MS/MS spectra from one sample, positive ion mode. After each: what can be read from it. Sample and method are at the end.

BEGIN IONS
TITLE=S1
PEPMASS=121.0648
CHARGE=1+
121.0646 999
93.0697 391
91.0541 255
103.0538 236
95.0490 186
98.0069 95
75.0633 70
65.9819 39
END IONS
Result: The ion is C8H9O+. Confidence 1.00. RT = 1.1 min.
Assigned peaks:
m/z 121.0646 C8H9O+ precursor
m/z 103.0538 C8H7+
m/z 95.0490 C6H7O+
m/z 93.0697 C7H9+
m/z 91.0541 C7H7+

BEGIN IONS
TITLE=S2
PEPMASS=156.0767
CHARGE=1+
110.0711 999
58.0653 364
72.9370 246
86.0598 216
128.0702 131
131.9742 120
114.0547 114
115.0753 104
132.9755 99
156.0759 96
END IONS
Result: Likely formula C6H9N3O2 ([M+H]+, ion C6H10N3O2+). Class: Carboxylic acids and derivatives. Confidence 0.93. RT = 1.1 min.
Assigned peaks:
m/z 156.0759 C6H10N3O2+ precursor
m/z 114.0547 C5H8NO2+
m/z 110.0711 C5H8N3+
m/z 86.0598 C4H8NO+
m/z 58.0653 C3H8N+
Structure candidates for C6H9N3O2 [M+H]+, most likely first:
histidine, NC(Cc1c[nH]cn1)C(=O)O, p=0.26
Cc1ncc(N)n1CC(=O)O (in silico), p=0.05
2-(1H-imidazol-2-ylamino)propanoic acid, CC(Nc1ncc[nH]1)C(=O)O, p=0.03
other, p=0.66

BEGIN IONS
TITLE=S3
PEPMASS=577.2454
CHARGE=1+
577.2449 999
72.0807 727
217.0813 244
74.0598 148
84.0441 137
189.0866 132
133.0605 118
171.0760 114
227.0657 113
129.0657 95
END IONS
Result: Likely formula C22H36N6O12 ([M+H]+, ion C22H37N6O12+). Confidence 0.91. RT = 1.1 min.
Assigned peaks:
m/z 577.2449 C22H37N6O12+ precursor
m/z 227.0657 C9H11N2O5+
m/z 217.0813 C8H13N2O5+
m/z 189.0866 C7H13N2O4+
m/z 171.0760 C7H11N2O3+
m/z 133.0605 C4H9N2O3+
m/z 129.0657 C5H9N2O2+
m/z 84.0441 C4H6NO+
m/z 74.0598 C3H8NO+
m/z 72.0807 C4H10N+
Structure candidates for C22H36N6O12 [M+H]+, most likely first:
CC(C)C(NC(=O)C(CC(=O)O)NC(=O)C(N)C(C)O)C(=O)NC(CCC(=O)O)C(=O)NC(CC(N)=O)C(=O)O (in silico), p=0.10
other, p=0.90

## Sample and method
Organism: Pseudomonas aeruginosa
MS platform: Q Exactive
Study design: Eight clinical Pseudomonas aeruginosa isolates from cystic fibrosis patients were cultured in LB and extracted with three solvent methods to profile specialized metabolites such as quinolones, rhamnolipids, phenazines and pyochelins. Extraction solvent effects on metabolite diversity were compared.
This injection: health: cystic fibrosis clinical isolate; strain: isolate VVP3; material: culture; medium: Lysogeny Broth (LB); extract: ethyl acetate then methanol
Title: P aeruginosa specialized metabolome
Keywords: cystic fibrosis, pseudomonas
Accession: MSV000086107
